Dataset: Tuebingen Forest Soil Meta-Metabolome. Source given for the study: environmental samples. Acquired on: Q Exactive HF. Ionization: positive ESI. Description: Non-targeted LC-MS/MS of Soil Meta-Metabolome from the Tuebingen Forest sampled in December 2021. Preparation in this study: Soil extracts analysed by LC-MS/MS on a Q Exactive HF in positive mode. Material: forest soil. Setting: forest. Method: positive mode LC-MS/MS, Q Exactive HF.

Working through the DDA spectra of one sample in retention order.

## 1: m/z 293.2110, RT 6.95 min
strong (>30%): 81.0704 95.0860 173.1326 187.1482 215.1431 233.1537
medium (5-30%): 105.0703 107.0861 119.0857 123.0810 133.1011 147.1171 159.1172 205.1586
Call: Composition C18H29O3+; not identified further.
Peak assignments: 81.0704 C6H9+; 95.0860 C7H11+; 105.0703 C8H9+; 107.0861 C8H11+; 119.0857 C9H11+; 123.0810 C8H11O+; 147.1171 C11H15+; 159.1172 C12H15+; 173.1326 C13H17+; 187.1482 C14H19+; 205.1586 C14H21O+; 215.1431 C15H19O+; 233.1537 C15H21O2+

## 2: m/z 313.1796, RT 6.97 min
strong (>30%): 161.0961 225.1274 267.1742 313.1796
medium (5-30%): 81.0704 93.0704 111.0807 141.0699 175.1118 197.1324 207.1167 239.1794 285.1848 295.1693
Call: Composition C20H25O3+; not identified further.
Peak assignments: 81.0704 C6H9+; 93.0704 C7H9+; 111.0807 C7H11O+; 141.0699 C11H9+; 161.0961 C11H13O+; 175.1118 C12H15O+; 197.1324 C15H17+; 207.1167 C16H15+; 225.1274 C16H17O+; 239.1794 C18H23+; 267.1742 C19H23O+; 285.1848 C19H25O2+; 295.1693 C20H23O2+; 313.1796 C20H25O3+ precursor

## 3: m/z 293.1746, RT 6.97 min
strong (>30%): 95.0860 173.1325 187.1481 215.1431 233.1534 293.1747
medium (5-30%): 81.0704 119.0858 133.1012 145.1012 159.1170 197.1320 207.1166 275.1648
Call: Ion C17H25O4+, likely [M+H]+ of C17H24O4; structure open.
Peak assignments: 81.0704 C6H9+; 95.0860 C7H11+; 119.0858 C9H11+; 145.1012 C11H13+; 159.1170 C12H15+; 173.1325 C13H17+; 187.1481 C14H19+; 197.1320 C15H17+; 207.1166 C16H15+; 215.1431 C15H19O+; 233.1534 C15H21O2+; 275.1648 C17H23O3+; 293.1747 C17H25O4+ precursor
Possible structures for C17H24O4 [M+H]+ (probability): COC(=O)C1(C)CCCC2(C)C3=C(CCC12)COC(=O)C3, p=33%; CC1CC2OC(=O)C3(C)CCCC(C)(C23)C12CCC(=O)O2, p=3%; other, p=64%

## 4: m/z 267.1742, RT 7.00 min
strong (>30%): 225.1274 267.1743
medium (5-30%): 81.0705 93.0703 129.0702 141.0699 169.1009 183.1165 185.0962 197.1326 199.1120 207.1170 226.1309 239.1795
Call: Composition C19H23O+; not identified further. Co-elutes with 2, which gives this ion as a fragment: possibly formed in the source.
Peak assignments: 81.0705 C6H9+; 93.0703 C7H9+; 129.0702 C10H9+; 141.0699 C11H9+; 169.1009 C13H13+; 183.1165 C14H15+; 185.0962 C13H13O+; 197.1326 C15H17+; 199.1120 C14H15O+; 207.1170 C16H15+; 225.1274 C16H17O+; 239.1795 C18H23+; 267.1743 C19H23O+ precursor

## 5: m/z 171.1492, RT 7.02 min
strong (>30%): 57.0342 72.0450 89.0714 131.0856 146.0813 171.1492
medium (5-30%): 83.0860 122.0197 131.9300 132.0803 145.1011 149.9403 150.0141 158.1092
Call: Ion C9H19N2O+, likely [M+H]+ of C9H18N2O; structure open.
Peak assignments: 57.0342 C3H5O+; 72.0450 C3H6NO+; 83.0860 C6H11+; 89.0714 C3H9N2O+; 171.1492 C9H19N2O+ precursor

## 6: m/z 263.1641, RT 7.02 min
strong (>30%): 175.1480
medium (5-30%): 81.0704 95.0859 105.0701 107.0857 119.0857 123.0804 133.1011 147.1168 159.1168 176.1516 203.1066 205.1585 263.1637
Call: Composition C16H23O3+; not identified further.
Peak assignments: 81.0704 C6H9+; 95.0859 C7H11+; 105.0701 C8H9+; 107.0857 C8H11+; 119.0857 C9H11+; 123.0804 C8H11O+; 147.1168 C11H15+; 159.1168 C12H15+; 175.1480 C13H19+; 203.1066 C13H15O2+; 205.1585 C14H21O+; 263.1637 C16H23O3+ precursor

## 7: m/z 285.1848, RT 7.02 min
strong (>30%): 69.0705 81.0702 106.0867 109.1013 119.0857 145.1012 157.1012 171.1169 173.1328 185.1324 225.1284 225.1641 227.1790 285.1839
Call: Composition C19H25O2+; not identified further.
Peak assignments: 69.0705 C5H9+; 81.0702 C6H9+; 109.1013 C8H13+; 119.0857 C9H11+; 145.1012 C11H13+; 157.1012 C12H13+; 171.1169 C13H15+; 173.1328 C13H17+; 185.1324 C14H17+; 225.1284 C16H17O+; 225.1641 C17H21+; 227.1790 C17H23+; 285.1839 C19H25O2+ precursor

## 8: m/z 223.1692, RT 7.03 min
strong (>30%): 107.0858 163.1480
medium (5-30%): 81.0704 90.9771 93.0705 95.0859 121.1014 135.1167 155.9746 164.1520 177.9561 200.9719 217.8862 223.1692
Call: Composition C14H23O2+; not identified further.
Peak assignments: 81.0704 C6H9+; 93.0705 C7H9+; 95.0859 C7H11+; 107.0858 C8H11+; 135.1167 C10H15+; 163.1480 C12H19+; 223.1692 C14H23O2+ precursor
Possible structures for C14H22O2 [M+H]+ (probability): COC(=O)C1CCC2C(=CCCC2(C)C)C1, p=14%; [1-ethenyl-2-(3-methylbut-2-enyl)cyclopentyl] acetate, C=CC1(OC(C)=O)CCCC1CC=C(C)C, p=12%; COC(=O)C1CCCC2C1=CCCC2(C)C, p=8%; other, p=66%

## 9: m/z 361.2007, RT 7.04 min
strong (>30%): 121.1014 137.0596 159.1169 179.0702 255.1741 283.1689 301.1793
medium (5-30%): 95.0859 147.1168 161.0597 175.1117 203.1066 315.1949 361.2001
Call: Composition C21H29O5+; not identified further.
Peak assignments: 95.0859 C7H11+; 137.0596 C8H9O2+; 147.1168 C11H15+; 159.1169 C12H15+; 161.0597 C10H9O2+; 175.1117 C12H15O+; 179.0702 C10H11O3+; 203.1066 C13H15O2+; 255.1741 C18H23O+; 283.1689 C19H23O2+; 361.2001 C21H29O5+ precursor

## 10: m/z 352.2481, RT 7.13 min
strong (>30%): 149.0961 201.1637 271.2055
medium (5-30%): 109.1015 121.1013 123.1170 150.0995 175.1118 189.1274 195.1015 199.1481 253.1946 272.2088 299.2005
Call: Ion C20H34NO4+, likely [M+NH4]+ of C20H30O4; structure open.
Peak assignments: 109.1015 C8H13+; 123.1170 C9H15+; 149.0961 C10H13O+; 175.1118 C12H15O+; 189.1274 C13H17O+; 195.1015 C11H15O3+; 201.1637 C15H21+; 271.2055 C19H27O+; 299.2005 C20H27O2+

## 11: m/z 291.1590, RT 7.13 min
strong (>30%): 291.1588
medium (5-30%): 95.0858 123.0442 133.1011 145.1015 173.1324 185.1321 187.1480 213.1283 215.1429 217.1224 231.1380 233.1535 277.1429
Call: Composition C17H23O4+; not identified further.
Peak assignments: 95.0858 C7H11+; 123.0442 C7H7O2+; 145.1015 C11H13+; 173.1324 C13H17+; 185.1321 C14H17+; 187.1480 C14H19+; 213.1283 C15H17O+; 215.1429 C15H19O+; 217.1224 C14H17O2+; 231.1380 C15H19O2+; 233.1535 C15H21O2+; 291.1588 C17H23O4+ precursor

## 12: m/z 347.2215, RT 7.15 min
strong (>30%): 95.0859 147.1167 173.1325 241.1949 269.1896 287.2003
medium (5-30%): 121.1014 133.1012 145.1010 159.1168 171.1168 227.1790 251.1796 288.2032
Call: Composition C21H31O4+; not identified further.
Peak assignments: 95.0859 C7H11+; 145.1010 C11H13+; 147.1167 C11H15+; 159.1168 C12H15+; 171.1168 C13H15+; 173.1325 C13H17+; 227.1790 C17H23+; 241.1949 C18H25+; 251.1796 C19H23+; 269.1896 C19H25O+; 287.2003 C19H27O2+

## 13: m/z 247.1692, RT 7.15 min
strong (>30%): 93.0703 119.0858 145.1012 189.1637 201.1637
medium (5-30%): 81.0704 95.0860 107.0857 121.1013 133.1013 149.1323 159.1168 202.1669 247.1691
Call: Composition C16H23O2+; not identified further.
Peak assignments: 81.0704 C6H9+; 93.0703 C7H9+; 95.0860 C7H11+; 107.0857 C8H11+; 119.0858 C9H11+; 145.1012 C11H13+; 149.1323 C11H17+; 159.1168 C12H15+; 189.1637 C14H21+; 201.1637 C15H21+; 247.1691 C16H23O2+ precursor

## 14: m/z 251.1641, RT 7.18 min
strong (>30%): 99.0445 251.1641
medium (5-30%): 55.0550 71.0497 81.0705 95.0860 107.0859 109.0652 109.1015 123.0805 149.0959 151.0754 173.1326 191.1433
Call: Ion C15H23O3+, likely [M+H]+ of C15H22O3; structure open.
Peak assignments: 55.0550 C4H7+; 71.0497 C4H7O+; 81.0705 C6H9+; 95.0860 C7H11+; 99.0445 C5H7O2+; 107.0859 C8H11+; 109.0652 C7H9O+; 109.1015 C8H13+; 123.0805 C8H11O+; 149.0959 C10H13O+; 151.0754 C9H11O2+; 173.1326 C13H17+; 191.1433 C13H19O+; 251.1641 C15H23O3+ precursor

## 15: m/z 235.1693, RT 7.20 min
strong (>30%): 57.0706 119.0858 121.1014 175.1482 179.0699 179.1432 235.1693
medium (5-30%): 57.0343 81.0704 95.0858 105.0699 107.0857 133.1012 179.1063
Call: Composition C15H23O2+; not identified further.
Peak assignments: 57.0343 C3H5O+; 57.0706 C4H9+; 81.0704 C6H9+; 95.0858 C7H11+; 105.0699 C8H9+; 107.0857 C8H11+; 119.0858 C9H11+; 175.1482 C13H19+; 179.1063 C11H15O2+; 179.1432 C12H19O+; 235.1693 C15H23O2+ precursor

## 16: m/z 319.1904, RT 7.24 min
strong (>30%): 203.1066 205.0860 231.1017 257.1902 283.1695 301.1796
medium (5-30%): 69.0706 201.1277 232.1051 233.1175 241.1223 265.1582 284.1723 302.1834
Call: Ion C19H27O4+, likely [M+H]+ of C19H26O4; structure open.
Peak assignments: 69.0706 C5H9+; 201.1277 C14H17O+; 203.1066 C13H15O2+; 205.0860 C12H13O3+; 231.1017 C14H15O3+; 233.1175 C14H17O3+; 241.1223 C16H17O2+; 257.1902 C18H25O+; 283.1695 C19H23O2+; 301.1796 C19H25O3+

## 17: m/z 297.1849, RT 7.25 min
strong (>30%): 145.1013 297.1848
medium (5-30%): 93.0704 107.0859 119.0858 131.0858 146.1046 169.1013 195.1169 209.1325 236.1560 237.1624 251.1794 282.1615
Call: Composition C20H25O2+; not identified further.
Peak assignments: 93.0704 C7H9+; 107.0859 C8H11+; 119.0858 C9H11+; 131.0858 C10H11+; 145.1013 C11H13+; 169.1013 C13H13+; 195.1169 C15H15+; 209.1325 C16H17+; 236.1560 C18H20+•; 251.1794 C19H23+; 282.1615 C19H22O2+•; 297.1848 C20H25O2+ precursor

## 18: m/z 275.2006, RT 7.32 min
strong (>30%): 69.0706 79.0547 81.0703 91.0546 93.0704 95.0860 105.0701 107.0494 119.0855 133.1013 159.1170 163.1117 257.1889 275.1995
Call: Composition C18H27O2+; not identified further.
Peak assignments: 69.0706 C5H9+; 79.0547 C6H7+; 81.0703 C6H9+; 91.0546 C7H7+; 93.0704 C7H9+; 95.0860 C7H11+; 105.0701 C8H9+; 107.0494 C7H7O+; 119.0855 C9H11+; 159.1170 C12H15+; 163.1117 C11H15O+; 275.1995 C18H27O2+ precursor

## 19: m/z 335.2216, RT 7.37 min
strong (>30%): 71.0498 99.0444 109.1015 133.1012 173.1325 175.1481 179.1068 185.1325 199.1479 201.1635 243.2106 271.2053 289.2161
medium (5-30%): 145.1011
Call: Ion C20H31O4+, likely [M+H]+ of C20H30O4; structure open.
Peak assignments: 71.0498 C4H7O+; 99.0444 C5H7O2+; 109.1015 C8H13+; 145.1011 C11H13+; 173.1325 C13H17+; 175.1481 C13H19+; 179.1068 C11H15O2+; 185.1325 C14H17+; 199.1479 C15H19+; 201.1635 C15H21+; 243.2106 C18H27+; 271.2053 C19H27O+; 289.2161 C19H29O2+

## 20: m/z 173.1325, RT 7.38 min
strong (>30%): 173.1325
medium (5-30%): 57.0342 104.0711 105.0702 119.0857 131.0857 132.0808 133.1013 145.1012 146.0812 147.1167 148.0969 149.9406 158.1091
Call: Composition C13H17+; not identified further.
Peak assignments: 105.0702 C8H9+; 119.0857 C9H11+; 131.0857 C10H11+; 145.1012 C11H13+; 147.1167 C11H15+; 158.1091 C12H14+•; 173.1325 C13H17+ precursor

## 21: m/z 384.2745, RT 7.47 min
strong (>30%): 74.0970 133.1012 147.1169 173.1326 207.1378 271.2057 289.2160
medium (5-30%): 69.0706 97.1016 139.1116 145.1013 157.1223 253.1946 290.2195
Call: Composition C21H38NO5+; not identified further.
Peak assignments: 69.0706 C5H9+; 97.1016 C7H13+; 139.1116 C9H15O+; 145.1013 C11H13+; 147.1169 C11H15+; 157.1223 C9H17O2+; 173.1326 C13H17+; 207.1378 C13H19O2+; 253.1946 C19H25+; 271.2057 C19H27O+; 289.2160 C19H29O2+

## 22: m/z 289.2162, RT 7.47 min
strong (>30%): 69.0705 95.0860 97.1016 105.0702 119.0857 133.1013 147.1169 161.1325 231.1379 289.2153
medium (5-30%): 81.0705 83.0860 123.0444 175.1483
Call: Composition C19H29O2+; not identified further. May be an in-source fragment of 21.
Peak assignments: 69.0705 C5H9+; 81.0705 C6H9+; 83.0860 C6H11+; 95.0860 C7H11+; 97.1016 C7H13+; 105.0702 C8H9+; 119.0857 C9H11+; 123.0444 C7H7O2+; 147.1169 C11H15+; 161.1325 C12H17+; 175.1483 C13H19+; 231.1379 C15H19O2+; 289.2153 C19H29O2+ precursor

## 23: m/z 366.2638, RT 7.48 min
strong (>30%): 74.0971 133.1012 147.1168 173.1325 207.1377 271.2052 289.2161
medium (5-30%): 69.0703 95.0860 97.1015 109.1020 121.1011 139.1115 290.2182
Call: Composition C21H36NO4+; not identified further.
Peak assignments: 69.0703 C5H9+; 95.0860 C7H11+; 97.1015 C7H13+; 109.1020 C8H13+; 139.1115 C9H15O+; 147.1168 C11H15+; 173.1325 C13H17+; 207.1377 C13H19O2+; 289.2161 C19H29O2+

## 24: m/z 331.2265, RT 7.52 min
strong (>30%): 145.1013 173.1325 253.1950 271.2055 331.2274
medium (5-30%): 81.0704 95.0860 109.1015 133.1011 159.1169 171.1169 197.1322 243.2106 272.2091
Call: Composition C21H31O3+; not identified further.
Peak assignments: 81.0704 C6H9+; 95.0860 C7H11+; 109.1015 C8H13+; 145.1013 C11H13+; 159.1169 C12H15+; 171.1169 C13H15+; 173.1325 C13H17+; 197.1322 C15H17+; 243.2106 C18H27+; 253.1950 C19H25+; 271.2055 C19H27O+; 331.2274 C21H31O3+ precursor

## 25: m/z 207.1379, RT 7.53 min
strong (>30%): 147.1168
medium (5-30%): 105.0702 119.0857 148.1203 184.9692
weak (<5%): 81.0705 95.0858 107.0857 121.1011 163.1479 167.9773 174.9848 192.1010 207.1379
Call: Composition C13H19O2+; not identified further.
Peak assignments: 105.0702 C8H9+; 119.0857 C9H11+; 147.1168 C11H15+; 207.1379 C13H19O2+ precursor

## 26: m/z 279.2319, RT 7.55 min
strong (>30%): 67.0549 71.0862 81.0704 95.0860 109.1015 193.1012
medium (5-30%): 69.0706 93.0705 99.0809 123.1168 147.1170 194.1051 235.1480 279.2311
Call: Composition C18H31O2+; not identified further. Likely class: Fatty Acyls.
Peak assignments: 67.0549 C5H7+; 69.0706 C5H9+; 71.0862 C5H11+; 81.0704 C6H9+; 93.0705 C7H9+; 95.0860 C7H11+; 99.0809 C6H11O+; 109.1015 C8H13+; 123.1168 C9H15+; 147.1170 C11H15+; 279.2311 C18H31O2+ precursor

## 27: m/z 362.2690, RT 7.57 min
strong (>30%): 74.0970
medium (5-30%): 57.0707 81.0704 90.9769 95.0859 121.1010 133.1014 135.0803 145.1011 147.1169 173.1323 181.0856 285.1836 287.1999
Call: Composition C22H36NO3+; not identified further.
Peak assignments: 57.0707 C4H9+; 74.0970 C4H12N+; 81.0704 C6H9+; 95.0859 C7H11+; 135.0803 C9H11O+; 145.1011 C11H13+; 147.1169 C11H15+; 173.1323 C13H17+; 181.0856 C10H13O3+

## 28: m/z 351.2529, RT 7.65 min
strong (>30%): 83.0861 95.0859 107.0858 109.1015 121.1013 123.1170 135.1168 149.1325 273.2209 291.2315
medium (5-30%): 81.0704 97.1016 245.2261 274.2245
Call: Composition C21H35O4+; not identified further. Likely class: Prenol lipids.
Peak assignments: 81.0704 C6H9+; 83.0861 C6H11+; 95.0859 C7H11+; 97.1016 C7H13+; 107.0858 C8H11+; 109.1015 C8H13+; 123.1170 C9H15+; 135.1168 C10H15+; 149.1325 C11H17+; 245.2261 C18H29+; 273.2209 C19H29O+; 291.2315 C19H31O2+

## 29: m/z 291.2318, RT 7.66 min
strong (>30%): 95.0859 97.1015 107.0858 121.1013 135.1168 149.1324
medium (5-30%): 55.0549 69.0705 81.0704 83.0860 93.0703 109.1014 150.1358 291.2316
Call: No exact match. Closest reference: FA 18:3;O ([M+H-H2O]+ 277.2162), shifted by +14.0157 (+CH2). 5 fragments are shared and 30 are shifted. That gives C19H31O2+. Reads as one more CH2 (methylated form or homolog). The formula is firmer than the structure. May be an in-source fragment of 28.
Peak assignments: 55.0549 C4H7+; 69.0705 C5H9+; 81.0704 C6H9+; 83.0860 C6H11+; 93.0703 C7H9+; 95.0859 C7H11+; 97.1015 C7H13+; 107.0858 C8H11+; 109.1014 C8H13+; 135.1168 C10H15+; 149.1324 C11H17+; 291.2316 C19H31O2+ precursor

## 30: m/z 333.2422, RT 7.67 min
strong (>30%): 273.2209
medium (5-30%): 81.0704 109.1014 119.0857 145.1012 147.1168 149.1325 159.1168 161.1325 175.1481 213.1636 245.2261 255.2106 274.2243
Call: Composition C21H33O3+; not identified further.
Peak assignments: 81.0704 C6H9+; 109.1014 C8H13+; 119.0857 C9H11+; 145.1012 C11H13+; 147.1168 C11H15+; 149.1325 C11H17+; 159.1168 C12H15+; 161.1325 C12H17+; 175.1481 C13H19+; 213.1636 C16H21+; 245.2261 C18H29+; 255.2106 C19H27+; 273.2209 C19H29O+
